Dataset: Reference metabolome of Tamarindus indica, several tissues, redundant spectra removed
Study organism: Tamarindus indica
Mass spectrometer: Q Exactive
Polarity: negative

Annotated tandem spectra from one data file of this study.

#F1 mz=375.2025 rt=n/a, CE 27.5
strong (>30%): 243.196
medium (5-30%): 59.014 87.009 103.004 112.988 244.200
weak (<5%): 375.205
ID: Ion formula C18H31O8-; adduct and structure open.
Peak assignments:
- 59.014 C2H3O2-
- 87.009 C3H3O3-
- 103.004 C3H3O4-
- 112.988 C4HO4-
- 243.196 C14H27O3-
- 375.205 precursor

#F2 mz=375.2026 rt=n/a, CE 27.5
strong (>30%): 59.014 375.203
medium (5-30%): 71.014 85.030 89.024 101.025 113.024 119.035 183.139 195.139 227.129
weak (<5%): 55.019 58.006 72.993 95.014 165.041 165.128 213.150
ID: Likely formula C18H32O8 ([M-H]-, ion C18H31O8-).
Peak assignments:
- 55.019 C3H3O-
- 59.014 C2H3O2-
- 71.014 C3H3O2-
- 72.993 C2HO3-
- 85.030 C4H5O2-
- 89.024 C3H5O3-
- 95.014 C5H3O2-
- 101.025 C4H5O3-
- 113.024 C5H5O3-
- 119.035 C4H7O4-
- 165.041 C5H9O6-
- 165.128 C11H17O-
- 183.139 C11H19O2-
- 195.139 C12H19O2-
- 213.150 C12H21O3-
- 227.129 C12H19O4-
- 375.203 precursor
Possible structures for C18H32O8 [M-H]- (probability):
- 25% O=C(O)CCCCCCCC=CCCOC1OC(CO)C(O)C(O)C1O
- 75% none of these

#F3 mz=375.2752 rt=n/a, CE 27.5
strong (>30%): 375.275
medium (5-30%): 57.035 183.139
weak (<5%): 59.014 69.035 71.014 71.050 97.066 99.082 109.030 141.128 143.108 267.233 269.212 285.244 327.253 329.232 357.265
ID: Likely formula C20H40O6 ([M-H]-, ion C20H39O6-).
Peak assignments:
- 57.035 C3H5O-
- 59.014 C2H3O2-
- 69.035 C4H5O-
- 71.014 C3H3O2-
- 71.050 C4H7O-
- 97.066 C6H9O-
- 99.082 C6H11O-
- 109.030 C6H5O2-
- 141.128 C9H17O-
- 143.108 C8H15O2-
- 183.139 C11H19O2-
- 267.233 C17H31O2-
- 269.212 C16H29O3-
- 285.244 C17H33O3-
- 357.265 C20H37O5-
- 375.275 precursor

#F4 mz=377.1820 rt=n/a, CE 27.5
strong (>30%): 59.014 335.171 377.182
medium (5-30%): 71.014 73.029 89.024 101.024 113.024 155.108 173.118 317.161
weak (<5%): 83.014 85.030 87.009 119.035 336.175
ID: Ion formula C17H29O9-; adduct and structure open. Class: Fatty Acyls.
Peak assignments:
- 59.014 C2H3O2-
- 71.014 C3H3O2-
- 73.029 C3H5O2-
- 83.014 C4H3O2-
- 85.030 C4H5O2-
- 87.009 C3H3O3-
- 89.024 C3H5O3-
- 101.024 C4H5O3-
- 113.024 C5H5O3-
- 119.035 C4H7O4-
- 155.108 C9H15O2-
- 173.118 C9H17O3-
- 317.161 C15H25O7-
- 335.171 C15H27O8-
- 377.182 precursor

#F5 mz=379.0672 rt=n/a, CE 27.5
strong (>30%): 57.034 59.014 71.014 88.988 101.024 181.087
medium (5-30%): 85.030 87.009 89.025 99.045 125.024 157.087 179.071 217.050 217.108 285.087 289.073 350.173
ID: Best ion formula, uncertain: C17H15O10-.
Peak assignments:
- 57.034 C3H5O-
- 59.014 C2H3O2-
- 71.014 C3H3O2-
- 85.030 C4H5O2-
- 87.009 C3H3O3-
- 88.988 C2HO4-
- 89.025 C3H5O3-
- 99.045 C5H7O2-
- 101.024 C4H5O3-
- 125.024 C6H5O3-
- 179.071 C10H11O3-
- 289.073 C15H13O6-

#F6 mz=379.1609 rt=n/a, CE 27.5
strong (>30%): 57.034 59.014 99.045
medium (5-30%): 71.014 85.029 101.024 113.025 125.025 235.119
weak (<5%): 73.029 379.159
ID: Ion formula C16H27O10-; adduct and structure open. Class: Saccharolipids.
Peak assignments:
- 57.034 C3H5O-
- 59.014 C2H3O2-
- 71.014 C3H3O2-
- 73.029 C3H5O2-
- 85.029 C4H5O2-
- 99.045 C5H7O2-
- 101.024 C4H5O3-
- 113.025 C5H5O3-
- 125.025 C6H5O3-
- 235.119 C10H19O6-
- 379.159 precursor

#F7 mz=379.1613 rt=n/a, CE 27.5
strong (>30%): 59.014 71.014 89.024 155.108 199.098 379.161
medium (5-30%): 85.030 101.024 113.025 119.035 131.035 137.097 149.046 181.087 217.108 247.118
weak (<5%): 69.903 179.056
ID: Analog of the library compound (CC1=C(COC2OC(CO)C(O)C(O)C2O)C(C(CO)C(=O)O)CC1); mass difference +18.0106, +H2O. That gives C16H27O10-. The scaffold is a hypothesis.
Peak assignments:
- 59.014 C2H3O2-
- 71.014 C3H3O2-
- 85.030 C4H5O2-
- 89.024 C3H5O3-
- 101.024 C4H5O3-
- 113.025 C5H5O3-
- 119.035 C4H7O4-
- 131.035 C5H7O4-
- 137.097 C9H13O-
- 149.046 C5H9O5-
- 179.056 C6H11O6-
- 181.087 C10H13O3-
- 199.098 C10H15O4-
- 379.161 precursor

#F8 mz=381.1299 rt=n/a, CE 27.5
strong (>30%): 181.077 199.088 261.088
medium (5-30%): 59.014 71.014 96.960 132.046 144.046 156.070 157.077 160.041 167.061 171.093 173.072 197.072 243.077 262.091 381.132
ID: Likely formula C17H22N2O8 ([M-H]-, ion C17H21N2O8-).
Peak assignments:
- 59.014 C2H3O2-
- 71.014 C3H3O2-
- 132.046 C8H6NO-
- 144.046 C9H6NO-
- 157.077 C10H9N2-
- 160.041 C9H6NO2-
- 167.061 C11H7N2-
- 171.093 C11H11N2-
- 173.072 C10H9N2O-
- 181.077 C12H9N2-
- 197.072 C12H9N2O-
- 199.088 C12H11N2O-
- 243.077 C13H11N2O3-
- 261.088 C13H13N2O4-
- 381.132 precursor
Possible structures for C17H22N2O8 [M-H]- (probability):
- 16% NC(Cc1c(C2(O)OC(CO)C(O)C(O)C2O)[nH]c2ccccc12)C(=O)O
- 84% none of these
